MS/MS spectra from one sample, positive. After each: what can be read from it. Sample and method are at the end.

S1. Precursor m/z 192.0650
strong (>30%): 146.060 [C9H8NO+ loss of CH2O2]
medium (5-30%): 132.044 [C8H6NO+ loss of C2H4O2] 165.968 174.018 174.055 [C10H8NO2+ loss of H2O]
weak (<5%): 131.926
ID: Ion C10H10NO3+, likely [M+H]+ of C10H9NO3; structure open. Observed at 8.2 min.
Chance of each structure for C10H9NO3 [M+H]+: (2-oxo-2,3-dihydro-1H-indol-3-yl)acetic acid, O=C(O)CC1C(O)=Nc2ccccc21: 0.26; 5-hydroxyindole-3-acetic acid, O=C(O)Cc1c[nH]c2ccc(O)cc12: 0.04; something else: 0.70

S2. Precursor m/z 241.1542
strong (>30%): 195.149 [C11H19N2O+ loss of CH2O2] 241.154 [precursor]
medium (5-30%): 82.066 [C5H8N+] 86.097 [C5H12N+] 127.086 [C6H11N2O+] 128.071 [C6H10NO2+] 139.086 [C7H11N2O+] 167.154 [C10H19N2+ loss of C2H2O3]
ID: Ion C12H21N2O3+, likely [M+H]+ of C12H20N2O3; structure open. Likely class: Carboxylic acids and derivatives. Observed at 8.3 min.
Chance of each structure for C12H20N2O3 [M+H]+: CCC(C)C(NC(=O)C1=NCCCC1)C(=O)O (in silico): 0.13; CC(C)CC(NC(=O)C1=NCCCC1)C(=O)O (in silico): 0.05; CCC(C)C(NC(=O)C(C)=C1CNC1)C(=O)O: 0.03; something else: 0.79

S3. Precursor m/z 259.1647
strong (>30%): 195.149 [C11H19N2O+ loss of CH2O2 + H2O] 241.154 [C12H21N2O3+ loss of H2O]
medium (5-30%): 82.066 [C5H8N+] 86.097 [C5H12N+] 128.071 [C6H10NO2+] 139.086 [C7H11N2O+] 167.154 [C10H19N2+ loss of C2H4O4] 170.082 [C8H12NO3+ loss of C4H11NO] 170.151 201.100
ID: Ion C12H23N2O4+, likely [M+H]+ of C12H22N2O4; structure open. Likely class: Carboxylic acids and derivatives. Observed at 8.3 min.

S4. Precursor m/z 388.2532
strong (>30%): 89.060 [C4H9O2+ (*CCOCCO)] 133.086 [C6H13O3+ (*CCOCCOCCO)] 371.226
medium (5-30%): 177.112 [C8H17O4+ (*CCOCCOCCOCCO)] 388.250
weak (<5%): 73.987 90.955 92.011 307.825
ID: [M+NH4]+ of C16H34O9: Octaethylene glycol, OCCOCCOCCOCCOCCOCCOCCOCCO. Likely class: Organooxygen compounds. Observed at 8.4 min.
Chance of each structure for C16H34O9 [M+NH4]+: Octaethylene glycol, OCCOCCOCCOCCOCCOCCOCCOCCO: 0.91; something else: 0.09

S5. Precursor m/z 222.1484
strong (>30%): 204.138 [C13H18NO+ loss of H2O] 222.148 [precursor]
medium (5-30%): 92.012 176.143 [C12H18N+ loss of CH2O2]
weak (<5%): 58.066 [C3H8N+] 127.850 170.148
ID: The ion is C13H20NO2+. Observed at 8.8 min.

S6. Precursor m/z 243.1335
strong (>30%): 84.045 [C4H6NO+] 86.097 [C5H12N+] 132.102 [C6H14NO2+] 197.128 [C10H17N2O2+ loss of CH2O2]
medium (5-30%): 243.134 [precursor]
weak (<5%): 141.065 [C6H9N2O2+]
ID: The ion is C11H19N2O4+. Likely class: Carboxylic acids and derivatives. Observed at 8.8 min.

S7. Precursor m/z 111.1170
strong (>30%): 69.071 [C5H9+ loss of C3H6]
medium (5-30%): 55.055 [C4H7+ loss of C4H8] 83.050 88.005 97.010
ID: The ion is C8H15+. Observed at 9.0 min.

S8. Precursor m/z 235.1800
strong (>30%): 86.097 [C5H12N+]
medium (5-30%): 62.907 170.210 235.179 [precursor]
ID: Ion C14H23N2O+, likely [M+H]+ of C14H22N2O; structure open. Observed at 9.0 min.

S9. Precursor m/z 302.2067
strong (>30%): 86.097 [C5H12N+]
medium (5-30%): 50.937 69.071 [C5H9+] 128.956 132.102 [C6H14NO2+] 143.118 [C7H15N2O+] 170.084 171.113 [C8H15N2O2+] 189.123
ID: Ion C14H28N3O4+, likely [M+H]+ of C14H27N3O4; structure open. Observed at 9.5 min.

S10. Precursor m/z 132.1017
strong (>30%): 86.097 [C5H12N+ loss of CH2O2] 90.904
medium (5-30%): 72.938 108.914 122.019 126.924
weak (<5%): 72.081 [C4H10N+ loss of C2H4O2] 90.948 121.966 132.102 [precursor]
ID: Ion C6H14NO2+, likely [M+H]+ of C6H13NO2; structure open. Likely class: Carboxylic acids and derivatives. Observed at 9.7 min.
Chance of each structure for C6H13NO2 [M+H]+: Leucine, CC(C)CC(N)C(=O)O: 0.28; Isoleucine, CCC(C)C(N)C(=O)O: 0.10; something else: 0.62

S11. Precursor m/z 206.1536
strong (>30%): 105.070 [C8H9+] 134.096 [C9H12N+ loss of C4H8O]
medium (5-30%): 116.053 172.143 206.155 [precursor]
ID: Ion C13H20NO+, likely [M+H]+ of C13H19NO; structure open. Likely class: Benzene and substituted derivatives. Observed at 9.7 min.
Chance of each structure for C13H19NO [M+H]+: 1-(2-phenylethylamino)pentan-3-one, CCC(=O)CCNCCc1ccccc1: 0.11; something else: 0.89

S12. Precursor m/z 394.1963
strong (>30%): 72.081 [C4H10N+]
medium (5-30%): 55.055 [C4H7+] 120.081 [C8H10N+] 166.087 [C9H12NO2+] 170.087 215.881 229.118 265.153 328.745 394.196 [precursor]
ID: Ion C19H28N3O6+, likely [M+H]+ of C19H27N3O6; structure open. Observed at 9.9 min.
Chance of each structure for C19H27N3O6 [M+H]+: Glu-Val-Phe, CC(C)C(NC(=O)C(N)CCC(=O)O)C(=O)NC(Cc1ccccc1)C(=O)O: 0.10; CC(C)C(NC(=O)CCC(N)C(=O)O)C(=O)NC(Cc1ccccc1)C(=O)O (in silico): 0.10; Val-Phe-Glu, CC(C)C(N)C(=O)NC(Cc1ccccc1)C(=O)NC(CCC(=O)O)C(=O)O: 0.04; Val-Glu-Phe, CC(C)C(N)C(=O)NC(CCC(=O)O)C(=O)NC(Cc1ccccc1)C(=O)O: 0.04; something else: 0.72

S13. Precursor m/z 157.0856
strong (>30%): 55.055 [C4H7+] 69.071 [C5H9+ loss of C3H4O3] 83.086 [C6H11+ loss of C2H2O3]
medium (5-30%): 53.940 55.019 [C3H3O+] 87.081 [C5H11O+ loss of C3H2O2] 111.080 [C7H11O+ loss of CH2O2] 126.955 144.966 151.961
ID: The ion is C8H13O3+. Observed at 10.3 min.

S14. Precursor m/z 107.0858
strong (>30%): 79.055 [C6H7+ loss of C2H4] 91.055 [C7H7+ loss of CH4] 107.086 [precursor]
medium (5-30%): 105.070
ID: The ion is C8H11+. Observed at 10.8 min.

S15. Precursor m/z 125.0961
strong (>30%): 55.055 [C4H7+ loss of C4H6O] 81.070 [C6H9+ loss of C2H4O] 97.102 [C7H13+ loss of CO] 125.096 [precursor]
medium (5-30%): 55.019 [C3H3O+ loss of C5H10] 55.935 67.055 [C5H7+ loss of C3H6O] 69.071 [C5H9+ loss of C3H4O] 79.055 [C6H7+ loss of C2H6O] 107.086 [C8H11+ loss of H2O]
ID: The ion is C8H13O+. Possibly formed in the source. Observed at 10.9 min.

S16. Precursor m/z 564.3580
strong (>30%): 89.060 [C4H9O2+ (*CCOCCO)] 133.086 [C6H13O3+ (*CCOCCOCCO)] 547.334 [C24H51O13+ loss of NH3]
medium (5-30%): 87.045 [C4H7O2+] 92.011 134.174 177.112 [C8H17O4+ (*CCOCCOCCOCCO)] 196.775 439.150 564.354 [precursor]
ID: [M+NH4]+ of C24H50O13: dodecaethylene glycol, OCCOCCOCCOCCOCCOCCOCCOCCOCCOCCOCCOCCO. Likely class: Organooxygen compounds. Observed at 10.9 min.
Chance of each structure for C24H50O13 [M+NH4]+: dodecaethylene glycol, OCCOCCOCCOCCOCCOCCOCCOCCOCCOCCOCCOCCO: 0.95; something else: 0.05

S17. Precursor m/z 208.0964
strong (>30%): 120.081 [C8H10N+ phenylalanine immonium]
medium (5-30%): 162.091 [C10H12NO+ loss of CH2O2] 166.086 [C9H12NO2+ loss of C2H2O]
weak (<5%): 149.058
ID: [M+H]+ of C11H13NO3: N-acetylphenylalanine, CC(=O)NC(Cc1ccccc1)C(=O)O. Likely class: Carboxylic acids and derivatives. Observed at 10.9 min.
Chance of each structure for C11H13NO3 [M+H]+: N-acetylphenylalanine, CC(=O)NC(Cc1ccccc1)C(=O)O: 0.92; something else: 0.08

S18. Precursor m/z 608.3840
strong (>30%): 89.060 [C4H9O2+ (*CCOCCO)] 133.086 [C6H13O3+ (*CCOCCOCCO)]
medium (5-30%): 87.044 [C4H7O2+] 94.956 177.111 303.310 591.353 608.380 [precursor]
weak (<5%): 53.978 74.918
ID: [M+NH4]+ of C26H54O14: HO-PEG13-OH, OCCOCCOCCOCCOCCOCCOCCOCCOCCOCCOCCOCCOCCO. Likely class: Organooxygen compounds. Observed at 11.4 min.
Chance of each structure for C26H54O14 [M+NH4]+: HO-PEG13-OH, OCCOCCOCCOCCOCCOCCOCCOCCOCCOCCOCCOCCOCCO: 0.94; something else: 0.06

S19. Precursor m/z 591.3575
strong (>30%): 89.060 [C4H9O2+ (*CCOCCO)] 133.086 [C6H13O3+ (*CCOCCOCCO)]
medium (5-30%): 87.045 [C4H7O2+] 98.894 170.089 177.112 [C8H17O4+ (*CCOCCOCCOCCO)] 254.889 297.740 591.360 [precursor]
weak (<5%): 53.079
ID: [M+H]+ of C26H54O14: HO-PEG13-OH, OCCOCCOCCOCCOCCOCCOCCOCCOCCOCCOCCOCCOCCO. Likely class: Organooxygen compounds. Observed at 11.4 min.
Chance of each structure for C26H54O14 [M+H]+: HO-PEG13-OH, OCCOCCOCCOCCOCCOCCOCCOCCOCCOCCOCCOCCOCCO: 0.95; something else: 0.05

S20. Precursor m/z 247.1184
strong (>30%): 187.086 [C11H11N2O+ loss of CH4N2O]
medium (5-30%): 159.091 [C10H11N2+ loss of C2H4N2O2] 204.113 [C11H14N3O+ loss of HNCO] 230.091
weak (<5%): 92.011 170.154
ID: Ion C12H15N4O2+, likely [M+H]+ of C12H14N4O2; structure open. Observed at 11.4 min.

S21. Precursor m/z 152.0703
strong (>30%): 152.070 [precursor]
medium (5-30%): 96.044 [C5H6NO+ loss of C3H4O] 107.960 124.039 [C6H6NO2+ loss of C2H4] 124.076 [C7H10NO+ loss of CO]
ID: Ion C8H10NO2+, likely [M+H]+ of C8H9NO2; structure open. Observed at 11.5 min.

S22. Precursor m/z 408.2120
strong (>30%): 86.097 [C5H12N+]
medium (5-30%): 120.081 [C8H10N+] 136.075 [C8H10NO+] 166.086 [C9H12NO2+] 243.133 [C11H19N2O4+] 279.170 [C15H23N2O3+] 408.209 [precursor]
weak (<5%): 170.145 344.382
ID: Ion C20H30N3O6+, likely [M+H]+ of C20H29N3O6; structure open. Likely class: Carboxylic acids and derivatives. Observed at 11.7 min.
Chance of each structure for C20H29N3O6 [M+H]+: CC(C)CC(NC(=O)CCC(N)C(=O)O)C(=O)NC(Cc1ccccc1)C(=O)O (in silico): 0.20; CCC(C)C(NC(=O)CCC(N)C(=O)O)C(=O)NC(Cc1ccccc1)C(=O)O: 0.12; something else: 0.68

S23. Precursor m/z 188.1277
strong (>30%): 86.097 [C5H12N+] 132.102 [C6H14NO2+ loss of C3H4O]
medium (5-30%): 57.034 [C3H5O+] 142.122 [C8H16NO+ loss of CH2O2]
ID: Ion C9H18NO3+, likely [M+H]+ of C9H17NO3; structure open. Likely class: Carboxylic acids and derivatives. Observed at 11.9 min.
Chance of each structure for C9H17NO3 [M+H]+: 4-methyl-2-(propanoylamino)pentanoic acid, CCC(=O)NC(CC(C)C)C(=O)O: 0.22; something else: 0.78

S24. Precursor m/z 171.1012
strong (>30%): 55.055 [C4H7+] 72.045 83.086 [C6H11+ loss of C3H4O3] 89.071 97.102 [C7H13+ loss of C2H2O3]
medium (5-30%): 67.055 [C5H7+] 69.071 [C5H9+] 81.070 [C6H9+ loss of C3H6O3] 107.086 [C8H11+ loss of CH2O2 + H2O] 125.096 [C8H13O+ loss of CH2O2]
ID: The ion is C9H15O3+. Likely class: Lactones. Observed at 13.0 min.

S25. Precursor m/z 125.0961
strong (>30%): 55.055 [C4H7+ loss of C4H6O] 55.935 81.070 [C6H9+ loss of C2H4O] 97.102 [C7H13+ loss of CO] 116.972 125.096 [precursor]
medium (5-30%): 55.019 [C3H3O+ loss of C5H10] 69.071 [C5H9+ loss of C3H4O] 79.055 [C6H7+ loss of C2H6O] 107.086 [C8H11+ loss of H2O]
ID: The ion is C8H13O+. Observed at 13.0 min.

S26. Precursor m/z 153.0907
strong (>30%): 79.055 [C6H7+ loss of C3H6O2] 93.070 [C7H9+ loss of C2H4O2] 107.086 [C8H11+ loss of CH2O2] 111.081 [C7H11O+ loss of C2H2O] 125.096 [C8H13O+ loss of CO] 135.080 [C9H11O+ loss of H2O] 153.091 [precursor]
medium (5-30%): 69.070 [C5H9+ loss of C4H4O2] 81.070 [C6H9+ loss of C3H4O2] 117.070 [C9H9+ loss of 2 H2O]
ID: The ion is C9H13O2+. Observed at 13.1 min.

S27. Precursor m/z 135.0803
strong (>30%): 79.055 [C6H7+ loss of C3H4O] 135.080 [precursor]
medium (5-30%): 55.019 [C3H3O+ loss of C6H8] 91.055 [C7H7+ loss of C2H4O] 92.013 93.070 [C7H9+ loss of C2H2O] 107.086 [C8H11+ loss of CO] 117.070 [C9H9+ loss of H2O]
weak (<5%): 67.055 [C5H7+ loss of C4H4O] 107.050 [C7H7O+ loss of C2H4]
ID: The ion is C9H11O+. Possibly an in-source product of S26. Observed at 13.1 min.

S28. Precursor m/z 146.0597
strong (>30%): 118.065 [C8H8N+ loss of CO] 146.060 [precursor]
medium (5-30%): 55.935 90.948 91.055 [C7H7+ loss of C2HNO]
weak (<5%): 118.967 123.965
ID: The ion is C9H8NO+. Observed at 13.4 min.

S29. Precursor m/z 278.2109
strong (>30%): 58.066 [C3H8N+ dimethyliminium]
medium (5-30%): 92.013 106.107 121.065 [C8H9O+] 215.143 [C15H19O+ loss of C2H9NO] 260.201 [C17H26NO+ loss of H2O] 278.212 [precursor]
weak (<5%): 64.991 106.933 152.141
ID: [M+H]+ of C17H27NO2: Venlafaxine, COc1ccc(C(CN(C)C)C2(O)CCCCC2)cc1. Likely class: Phenol ethers. Observed at 13.6 min.
Chance of each structure for C17H27NO2 [M+H]+: Venlafaxine, COc1ccc(C(CN(C)C)C2(O)CCCCC2)cc1: 0.92; something else: 0.08

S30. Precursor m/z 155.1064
strong (>30%): 67.055 [C5H7+ loss of C4H8O2] 95.086 [C7H11+ loss of C2H4O2] 109.102 [C8H13+ loss of CH2O2]
medium (5-30%): 90.948 93.070 [C7H9+ loss of C2H6O2] 99.044 [C5H7O2+ loss of C4H8] 111.081 [C7H11O+ loss of C2H4O] 113.964 131.974 137.096 [C9H13O+ loss of H2O]
ID: The ion is C9H15O2+. Observed at 14.8 min.
Chance of each structure for C9H14O2 [M+H]+: 5-pent-1-enyloxolan-2-one, CCCC=CC1CCC(=O)O1: 0.17; Octahydrocoumarin, trans-(-)-, O=C1CCC2CCCCC2O1: 0.04; 5-(3-methylbut-1-enyl)oxolan-2-one, CC(C)C=CC1CCC(=O)O1: 0.04; something else: 0.75

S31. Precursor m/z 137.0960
strong (>30%): 67.055 [C5H7+ loss of C4H6O] 93.070 [C7H9+ loss of C2H4O] 95.086 [C7H11+ loss of C2H2O] 109.101 [C8H13+ loss of CO] 119.085 [C9H11+ loss of H2O] 137.096 [precursor]
medium (5-30%): 69.034 [C4H5O+ loss of C5H8] 81.070 [C6H9+ loss of C3H4O] 91.055 [C7H7+ loss of C2H6O] 95.049 [C6H7O+ loss of C3H6]
ID: The ion is C9H13O+. Observed at 14.8 min.

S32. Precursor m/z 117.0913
strong (>30%): 75.045 [C3H7O2+ loss of C3H6] 89.060 [C4H9O2+ loss of C2H4] 117.091 [precursor]
medium (5-30%): 55.055 [C4H7+ loss of C2H6O2] 57.034 [C3H5O+ loss of C3H8O] 69.071 [C5H9+ loss of CH4O2] 71.050 [C4H7O+ loss of C2H6O] 87.044 [C4H7O2+ loss of C2H6] 97.008 100.112
ID: Ion C6H13O2+, likely [M+H]+ of C6H12O2; structure open. Likely class: Fatty Acyls. Observed at 16.2 min.
Chance of each structure for C6H12O2 [M+H]+: hexanoate, CCCCCC(=O)O: 0.57; 4-Methylvaleric acid, CC(C)CCC(=O)O: 0.10; 2-Methylvaleric Acid, CCCC(C)C(=O)O: 0.05; CCC(C)CC(=O)O: 0.04; something else: 0.24

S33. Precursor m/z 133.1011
strong (>30%): 91.055 [C7H7+ loss of C3H6] 105.070 [C8H9+ loss of C2H4] 133.101 [precursor]
medium (5-30%): 88.022
ID: The ion is C10H13+. Observed at 17.4 min.

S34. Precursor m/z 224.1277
strong (>30%): 224.128 [precursor]
medium (5-30%): 58.066 [C3H8N+] 91.055 [C7H7+] 93.070 [C7H9+] 121.065 [C8H9O+] 155.974 165.054 [C9H9O3+ loss of C3H9N] 170.150 177.956 200.972
ID: The ion is C12H18NO3+. Observed at 17.6 min.

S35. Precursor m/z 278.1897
strong (>30%): 86.097 [C5H12N+] 278.190 [precursor]
medium (5-30%): 69.071 [C5H9+] 112.076 149.059 168.138 193.085 234.128 [C17H16N+ loss of C3H8] 249.151 [C18H19N+•]
weak (<5%): 152.951
ID: The ion is C20H24N+. Observed at 18.1 min.

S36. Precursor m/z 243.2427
strong (>30%): 212.201 [C13H26NO+ loss of CH5N]
medium (5-30%): 155.142 226.216 [C14H28NO+ loss of NH3] 243.242 [precursor]
ID: Ion C14H31N2O+, likely [M+H]+ of C14H30N2O; structure open. Observed at 18.7 min.
Chance of each structure for C14H30N2O [M+H]+: N-[3-(methylamino)propyl]decanamide, CCCCCCCCCC(=O)NCCCNC (in silico): 0.18; something else: 0.82

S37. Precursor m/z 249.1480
strong (>30%): 137.060 [C8H9O2+]
medium (5-30%): 79.055 [C6H7+] 81.071 [C6H9+] 107.086 [C8H11+] 109.065 [C7H9O+] 111.044 [C6H7O2+] 203.143 [C14H19O+ loss of CH2O2] 249.149 [precursor]
weak (<5%): 55.019 [C3H3O+] 125.060 [C7H9O2+]
ID: The ion is C15H21O3+. Observed at 19.3 min.

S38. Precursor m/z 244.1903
strong (>30%): 226.180 [C13H24NO2+ loss of H2O]
medium (5-30%): 81.071 [C6H9+] 83.086 [C6H11+] 95.086 [C7H11+] 97.065 [C6H9O+] 97.101 [C7H13+] 107.086 [C8H11+] 121.101 [C9H13+] 163.148 [C12H19+ loss of CH7NO3] 180.175 [C12H22N+ loss of CH2O2 + H2O]
ID: Ion C13H26NO3+, likely [M+H]+ of C13H25NO3; structure open. Likely class: Fatty Acyls. Observed at 19.6 min.
Chance of each structure for C13H25NO3 [M+H]+: 13-amino-13-oxotridecanoic acid, NC(=O)CCCCCCCCCCCC(=O)O (in silico): 0.21; something else: 0.79

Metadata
Instrument: Q Exactive
Study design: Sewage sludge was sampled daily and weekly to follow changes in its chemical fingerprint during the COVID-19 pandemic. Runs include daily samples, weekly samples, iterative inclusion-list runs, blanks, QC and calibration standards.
Material: sewage sludge
Method: iterative inclusion list acquisition
Dataset: Sewage Sludge samples from March-June 2020
Keywords: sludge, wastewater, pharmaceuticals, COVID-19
